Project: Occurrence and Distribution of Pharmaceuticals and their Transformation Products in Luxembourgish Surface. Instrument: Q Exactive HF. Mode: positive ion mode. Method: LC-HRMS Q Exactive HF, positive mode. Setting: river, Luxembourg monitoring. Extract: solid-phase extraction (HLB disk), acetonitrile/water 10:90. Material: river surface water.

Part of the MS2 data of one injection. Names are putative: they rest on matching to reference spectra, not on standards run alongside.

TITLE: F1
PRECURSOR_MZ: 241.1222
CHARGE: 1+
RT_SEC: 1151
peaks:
* 69.034|0.192 = C4H5O+
* 91.054|0.074 = C7H7+
* 105.070|0.060 = C8H9+
* 129.070|0.038
* 143.086|0.063 = C11H11+ (loss of C5H6O2)
* 157.101|0.030
* 171.081|0.126 = C12H11O+ (loss of C4H6O)
* 171.117|0.094 = C13H15+ (loss of C3H2O2)
* 181.101|0.041 = C14H13+ (loss of C2H4O2)
* 185.133|0.438 = C14H17+ (loss of C2O2)
* 195.117|0.068 = C15H15+ (loss of CH2O2)
* 209.096|0.196 = C15H13O+ (loss of CH4O)
* 213.128|1.000 = C15H17O+ (loss of CO)
* 241.122|0.460 = C16H17O2+ (precursor)
$$$$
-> Composition C16H17O2+; not identified further. Confidence 1.00.

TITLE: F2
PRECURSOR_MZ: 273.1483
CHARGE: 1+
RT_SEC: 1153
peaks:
* 69.034|0.292 = C4H5O+
* 105.070|0.477 = C8H9+
* 143.086|0.294 = C11H11+
* 157.101|0.709 = C12H13+
* 171.117|0.154 = C13H15+
* 181.101|0.150 = C14H13+ (loss of C3H8O3)
* 185.096|0.450 = C13H13O+ (loss of C4H8O2)
* 185.133|0.506 = C14H17+ (loss of C3H4O3)
* 195.117|0.165 = C15H15+ (loss of C2H6O3)
* 199.112|0.368 = C14H15O+ (loss of C3H6O2)
* 213.128|1.000 = C15H17O+ (loss of C2H4O2)
* 227.107|0.869 = C15H15O2+ (loss of C2H6O)
* 241.122|0.444 = C16H17O2+ (loss of CH4O)
* 255.174|0.193
$$$$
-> Composition C17H21O3+; not identified further. Confidence 0.99.

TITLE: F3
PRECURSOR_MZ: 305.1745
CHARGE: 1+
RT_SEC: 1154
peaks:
* 69.033|0.136 = C4H5O+
* 81.070|0.122 = C6H9+
* 95.086|0.117 = C7H11+
* 109.101|0.114 = C8H13+
* 157.102|0.240 = C12H13+
* 185.132|0.157 = C14H17+
* 199.112|0.119 = C14H15O+
* 213.128|0.291 = C15H17O+ (loss of C3H8O3)
* 227.106|0.137 = C15H15O2+ (loss of C3H10O2)
* 241.122|0.138 = C16H17O2+ (loss of C2H8O2)
* 259.205|0.139
* 273.182|0.147
* 287.200|0.161
* 305.173|1.000 = C18H25O4+ (precursor)
$$$$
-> Composition C18H25O4+; not identified further. Confidence 0.98.

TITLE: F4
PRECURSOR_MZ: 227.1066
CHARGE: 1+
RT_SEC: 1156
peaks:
* 90.977|0.213
* 111.044|0.103 = C6H7O2+
* 141.070|0.247 = C11H9+ (loss of C4H6O2)
* 157.101|0.100 = C12H13+ (loss of C3H2O2)
* 169.065|0.430 = C12H9O+ (loss of C3H6O)
* 171.081|0.083 = C12H11O+ (loss of C3H4O)
* 171.117|0.104 = C13H15+ (loss of C2O2)
* 181.101|0.487 = C14H13+ (loss of CH2O2)
* 183.081|0.083 = C13H11O+ (loss of C2H4O)
* 184.089|0.067
* 185.096|1.000 = C13H13O+ (loss of C2H2O)
* 199.112|0.706 = C14H15O+ (loss of CO)
* 209.096|0.406 = C15H13O+ (loss of H2O)
* 227.107|0.865 = C15H15O2+ (precursor)
$$$$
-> Composition C15H15O2+; not identified further. Confidence 1.00.

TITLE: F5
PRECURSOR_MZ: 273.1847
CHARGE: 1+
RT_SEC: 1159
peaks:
* 69.034|0.088 = C4H5O+
* 105.070|0.162 = C8H9+
* 143.086|0.089 = C11H11+
* 157.101|0.189 = C12H13+
* 171.117|0.046 = C13H15+
* 185.133|0.154 = C14H17+ (loss of C4H8O2)
* 195.117|0.047 = C15H15+ (loss of C3H10O2)
* 199.112|0.053 = C14H15O+ (loss of C4H10O)
* 213.127|0.301 = C15H17O+ (loss of C3H8O)
* 227.106|0.062
* 227.180|0.078 = C17H23+ (loss of CH2O2)
* 241.122|0.152
* 255.174|0.517 = C18H23O+ (loss of H2O)
* 273.184|1.000 = C18H25O2+ (precursor)
$$$$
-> Composition C18H25O2+; not identified further. Confidence 1.00.

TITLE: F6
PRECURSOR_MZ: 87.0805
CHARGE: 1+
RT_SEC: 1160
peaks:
* 53.039|0.049 = C4H5+ (loss of CH6O)
* 55.054|1.000 = C4H7+ (loss of CH4O)
* 59.050|0.051 = C3H7O+ (loss of C2H4)
* 65.074|0.023
* 69.070|0.227 = C5H9+ (loss of H2O)
* 82.970|0.024
* 87.081|0.498 = C5H11O+ (precursor)
$$$$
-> Ion C5H11O+, likely [M+H]+ of C5H10O; structure open. Likely class: Organooxygen compounds. Confidence 1.00.
Candidates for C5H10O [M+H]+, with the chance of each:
- Pentanal, CCCCC=O (0.06)
- 2-Pentanone, CCCC(C)=O (0.05)
- Isovaleraldehyde, CC(C)CC=O (0.05)
- none of these (0.84)

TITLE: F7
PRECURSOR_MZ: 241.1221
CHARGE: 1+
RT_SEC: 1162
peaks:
* 69.034|0.219 = C4H5O+
* 69.070|0.036
* 91.054|0.075 = C7H7+
* 105.070|0.065 = C8H9+
* 107.086|0.031
* 129.070|0.049 = C10H9+
* 143.086|0.095 = C11H11+ (loss of C5H6O2)
* 157.101|0.048 = C12H13+ (loss of C4H4O2)
* 171.081|0.120 = C12H11O+ (loss of C4H6O)
* 171.117|0.107 = C13H15+ (loss of C3H2O2)
* 185.133|0.433 = C14H17+ (loss of C2O2)
* 195.117|0.058 = C15H15+ (loss of CH2O2)
* 213.128|1.000 = C15H17O+ (loss of CO)
* 241.122|0.418 = C16H17O2+ (precursor)
$$$$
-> Composition C16H17O2+; not identified further. Confidence 1.00.

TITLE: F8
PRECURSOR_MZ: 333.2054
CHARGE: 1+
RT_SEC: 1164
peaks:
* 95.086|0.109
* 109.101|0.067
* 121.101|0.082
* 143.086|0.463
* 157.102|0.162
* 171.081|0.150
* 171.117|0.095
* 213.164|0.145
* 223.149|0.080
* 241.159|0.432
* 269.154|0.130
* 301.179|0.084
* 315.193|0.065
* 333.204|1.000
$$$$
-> Not annotated.

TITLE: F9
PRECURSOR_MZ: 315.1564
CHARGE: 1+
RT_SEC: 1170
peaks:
* 81.070|0.115 = C6H9+
* 95.086|0.107 = C7H11+
* 109.101|0.115 = C8H13+
* 133.101|0.109 = C10H13+
* 135.117|0.129 = C10H15+
* 149.096|0.116 = C10H13O+
* 171.006|0.408
* 187.112|0.474 = C13H15O+
* 189.016|0.511 = C8H6NaO4+
* 269.189|0.141
* 283.169|0.180
* 297.184|0.204
* 301.179|0.158
* 315.157|1.000 = C17H24NaO4+ (precursor)
$$$$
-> Ion C17H24NaO4+, likely [M+Na]+ of C17H24O4; structure open. Confidence 0.94.

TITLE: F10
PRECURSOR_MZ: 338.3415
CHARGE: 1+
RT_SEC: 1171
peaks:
* 57.070|0.549 = C4H9+
* 62.982|0.617
* 69.070|0.662 = C5H9+
* 71.086|0.497 = C5H11+
* 81.070|0.506 = C6H9+
* 83.086|1.000 = C6H11+
* 95.086|0.587 = C7H11+
* 97.101|0.851 = C7H13+
* 111.117|0.459 = C8H15+
* 114.092|0.401 = C6H12NO+
* 121.101|0.369 = C9H13+
* 135.117|0.399 = C10H15+
* 149.133|0.357 = C11H17+
* 338.342|0.531 = C22H44NO+ (precursor)
$$$$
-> FA 22:1 amide, C22H43NO, [M+H]+ (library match). The chain is known only by its carbons and double bonds. Class: fatty acid amide.

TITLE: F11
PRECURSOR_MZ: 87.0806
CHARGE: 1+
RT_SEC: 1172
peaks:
* 53.039|0.040
* 55.055|1.000 = C4H7+ (loss of CH4O)
* 57.070|0.036
* 59.049|0.048 = C3H7O+ (loss of C2H4)
* 69.070|0.210 = C5H9+ (loss of H2O)
* 87.081|0.557 = C5H11O+ (precursor)
$$$$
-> Ion C5H11O+, likely [M+H]+ of C5H10O; structure open. Likely class: Organooxygen compounds. Confidence 1.00.
Candidates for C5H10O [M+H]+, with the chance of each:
- Pentanal, CCCCC=O (0.06)
- 2-Pentanone, CCCC(C)=O (0.05)
- Isovaleraldehyde, CC(C)CC=O (0.05)
- none of these (0.84)

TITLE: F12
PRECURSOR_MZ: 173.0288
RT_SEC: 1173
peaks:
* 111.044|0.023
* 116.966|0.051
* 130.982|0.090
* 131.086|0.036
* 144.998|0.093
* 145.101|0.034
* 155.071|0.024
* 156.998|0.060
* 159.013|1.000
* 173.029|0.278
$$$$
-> Unassigned.

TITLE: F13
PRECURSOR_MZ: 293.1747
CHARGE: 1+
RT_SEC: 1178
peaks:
* 81.070|0.213 = C6H9+
* 95.086|0.249 = C7H11+
* 109.101|0.182 = C8H13+
* 121.101|0.190 = C9H13+
* 123.024|0.159
* 149.024|0.189 = C8H5O3+
* 149.133|0.153 = C11H17+
* 159.117|0.165 = C12H15+
* 195.102|0.553 = C11H15O3+ (loss of C6H10O)
* 243.211|0.232
* 261.147|0.158
* 275.181|0.151
* 275.200|0.282
* 293.173|1.000 = C17H25O4+ (precursor)
$$$$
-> Composition C17H25O4+; not identified further. Confidence 0.95.
Candidates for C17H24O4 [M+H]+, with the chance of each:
- CC(=O)OC1CCC(C)(C)C2CC=C(C=O)C(C=O)C12C (0.15)
- CC(=O)OC1CC(C)(C)C2CC=C(C=O)C(C=O)C2(C)C1 (0.06)
- CC1(C)CC(=O)C(CC2C(=O)CC(C)(C)CC2=O)C(=O)C1 (0.05)
- none of these (0.74)

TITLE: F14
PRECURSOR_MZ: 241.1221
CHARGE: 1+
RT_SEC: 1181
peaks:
* 69.034|0.206 = C4H5O+
* 91.054|0.068 = C7H7+
* 105.070|0.052 = C8H9+
* 129.018|0.049
* 129.070|0.070 = C10H9+
* 143.086|0.066 = C11H11+ (loss of C5H6O2)
* 157.101|0.042 = C12H13+ (loss of C4H4O2)
* 171.081|0.124 = C12H11O+ (loss of C4H6O)
* 171.117|0.091 = C13H15+ (loss of C3H2O2)
* 185.133|0.469 = C14H17+ (loss of C2O2)
* 195.117|0.086 = C15H15+ (loss of CH2O2)
* 213.128|1.000 = C15H17O+ (loss of CO)
* 223.112|0.081 = C16H15O+ (loss of H2O)
* 241.122|0.484 = C16H17O2+ (precursor)
$$$$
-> Composition C16H17O2+; not identified further. Confidence 1.00.

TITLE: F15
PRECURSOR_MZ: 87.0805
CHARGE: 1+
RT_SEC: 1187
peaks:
* 53.039|0.023
* 55.055|1.000 = C4H7+ (loss of CH4O)
* 59.049|0.036
* 69.070|0.166 = C5H9+ (loss of H2O)
* 87.081|0.528 = C5H11O+ (precursor)
$$$$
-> Ion C5H11O+, likely [M+H]+ of C5H10O; structure open. Likely class: Organooxygen compounds. Confidence 1.00.
Candidates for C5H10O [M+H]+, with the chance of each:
- Pentanal, CCCCC=O (0.06)
- 2-Pentanone, CCCC(C)=O (0.05)
- Isovaleraldehyde, CC(C)CC=O (0.05)
- none of these (0.84)

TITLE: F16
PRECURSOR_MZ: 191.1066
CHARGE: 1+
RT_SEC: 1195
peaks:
* 91.054|0.204 = C7H7+
* 93.070|0.026
* 107.086|0.030
* 117.070|0.023
* 121.101|0.047 = C9H13+ (loss of C3H2O2)
* 131.086|1.000 = C10H11+ (loss of C2H4O2)
* 135.117|0.062 = C10H15+ (loss of C2O2)
* 145.101|0.022
* 149.133|0.032
* 173.133|0.024
* 191.107|0.101 = C12H15O2+ (precursor)
$$$$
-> Composition C12H15O2+; not identified further. Confidence 1.00.

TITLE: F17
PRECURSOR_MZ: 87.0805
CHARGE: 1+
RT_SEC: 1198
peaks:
* 53.039|0.049 = C4H5+ (loss of CH6O)
* 55.055|1.000 = C4H7+ (loss of CH4O)
* 57.070|0.025
* 59.049|0.041 = C3H7O+ (loss of C2H4)
* 69.070|0.107 = C5H9+ (loss of H2O)
* 87.081|0.491 = C5H11O+ (precursor)
$$$$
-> Composition C5H11O+; not identified further. Likely class: Organooxygen compounds. Confidence 1.00.

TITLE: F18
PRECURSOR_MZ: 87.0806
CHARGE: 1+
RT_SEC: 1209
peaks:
* 53.039|0.032
* 55.055|1.000 = C4H7+ (loss of CH4O)
* 57.070|0.023
* 59.049|0.041 = C3H7O+ (loss of C2H4)
* 69.070|0.095 = C5H9+ (loss of H2O)
* 87.081|0.496 = C5H11O+ (precursor)
$$$$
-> Ion C5H11O+, likely [M+H]+ of C5H10O; structure open. Likely class: Organooxygen compounds. Confidence 1.00.
Candidates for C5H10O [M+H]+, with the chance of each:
- Pentanal, CCCCC=O (0.06)
- 2-Pentanone, CCCC(C)=O (0.05)
- Isovaleraldehyde, CC(C)CC=O (0.05)
- none of these (0.84)

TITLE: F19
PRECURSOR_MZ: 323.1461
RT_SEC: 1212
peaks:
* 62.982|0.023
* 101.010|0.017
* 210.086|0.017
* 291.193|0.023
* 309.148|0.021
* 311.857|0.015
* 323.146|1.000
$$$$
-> No confident match or formula.

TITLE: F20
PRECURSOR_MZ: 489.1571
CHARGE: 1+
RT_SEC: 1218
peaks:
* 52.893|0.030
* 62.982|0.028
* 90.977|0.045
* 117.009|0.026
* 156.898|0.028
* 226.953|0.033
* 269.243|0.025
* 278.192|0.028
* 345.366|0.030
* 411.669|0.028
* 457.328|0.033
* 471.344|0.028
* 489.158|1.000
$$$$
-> No annotation.

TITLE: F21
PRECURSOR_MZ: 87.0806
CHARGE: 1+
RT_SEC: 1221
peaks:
* 53.039|0.022
* 55.055|1.000 = C4H7+ (loss of CH4O)
* 59.049|0.037
* 69.070|0.103 = C5H9+ (loss of H2O)
* 87.081|0.450 = C5H11O+ (precursor)
$$$$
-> Ion C5H11O+, likely [M+H]+ of C5H10O; structure open. Likely class: Organooxygen compounds. Confidence 1.00.
Candidates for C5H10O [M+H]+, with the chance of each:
- Pentanal, CCCCC=O (0.06)
- 2-Pentanone, CCCC(C)=O (0.05)
- Isovaleraldehyde, CC(C)CC=O (0.05)
- none of these (0.84)

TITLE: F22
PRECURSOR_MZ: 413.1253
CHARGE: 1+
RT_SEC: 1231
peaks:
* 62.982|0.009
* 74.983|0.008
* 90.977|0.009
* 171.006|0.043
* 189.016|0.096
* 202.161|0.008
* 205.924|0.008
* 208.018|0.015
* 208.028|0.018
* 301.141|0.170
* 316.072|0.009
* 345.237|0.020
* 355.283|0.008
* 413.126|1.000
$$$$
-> Unassigned.

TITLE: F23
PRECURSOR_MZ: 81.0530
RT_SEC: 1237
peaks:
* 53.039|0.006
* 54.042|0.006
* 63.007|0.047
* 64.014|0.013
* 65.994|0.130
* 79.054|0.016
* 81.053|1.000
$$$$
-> Not annotated.

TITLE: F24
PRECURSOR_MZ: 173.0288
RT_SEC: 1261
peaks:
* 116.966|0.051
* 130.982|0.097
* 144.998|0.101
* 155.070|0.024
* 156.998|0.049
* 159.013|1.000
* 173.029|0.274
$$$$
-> Not annotated.

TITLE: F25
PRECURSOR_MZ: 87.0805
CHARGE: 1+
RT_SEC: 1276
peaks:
* 53.039|0.037
* 55.055|1.000 = C4H7+ (loss of CH4O)
* 57.070|0.026
* 59.049|0.033
* 69.070|0.063 = C5H9+ (loss of H2O)
* 87.081|0.476 = C5H11O+ (precursor)
$$$$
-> Ion C5H11O+, likely [M+H]+ of C5H10O; structure open. Likely class: Organooxygen compounds. Confidence 1.00.
Candidates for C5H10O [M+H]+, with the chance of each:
- Pentanal, CCCCC=O (0.06)
- 2-Pentanone, CCCC(C)=O (0.05)
- Isovaleraldehyde, CC(C)CC=O (0.05)
- none of these (0.84)

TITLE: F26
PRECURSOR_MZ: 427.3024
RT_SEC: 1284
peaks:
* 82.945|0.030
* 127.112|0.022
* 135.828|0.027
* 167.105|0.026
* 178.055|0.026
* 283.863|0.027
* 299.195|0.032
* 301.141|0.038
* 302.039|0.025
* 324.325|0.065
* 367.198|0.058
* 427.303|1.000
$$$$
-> No annotation.

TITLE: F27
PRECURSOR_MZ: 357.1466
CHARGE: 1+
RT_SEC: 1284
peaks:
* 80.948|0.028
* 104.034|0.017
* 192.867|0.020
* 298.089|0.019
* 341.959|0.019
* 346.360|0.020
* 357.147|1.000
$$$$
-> Unknown.

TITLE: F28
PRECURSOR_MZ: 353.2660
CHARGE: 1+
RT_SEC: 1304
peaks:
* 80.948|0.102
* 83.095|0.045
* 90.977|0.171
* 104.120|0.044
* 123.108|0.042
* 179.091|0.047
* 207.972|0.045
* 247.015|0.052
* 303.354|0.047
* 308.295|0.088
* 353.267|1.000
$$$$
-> Not annotated.

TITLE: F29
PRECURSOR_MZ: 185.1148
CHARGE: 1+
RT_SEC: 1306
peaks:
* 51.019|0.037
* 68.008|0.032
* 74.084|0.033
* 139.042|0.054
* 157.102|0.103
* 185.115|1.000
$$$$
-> Not annotated.

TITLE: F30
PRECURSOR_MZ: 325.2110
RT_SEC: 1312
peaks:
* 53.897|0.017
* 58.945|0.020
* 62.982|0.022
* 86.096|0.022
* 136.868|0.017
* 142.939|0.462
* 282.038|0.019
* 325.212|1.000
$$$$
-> No confident match or formula.
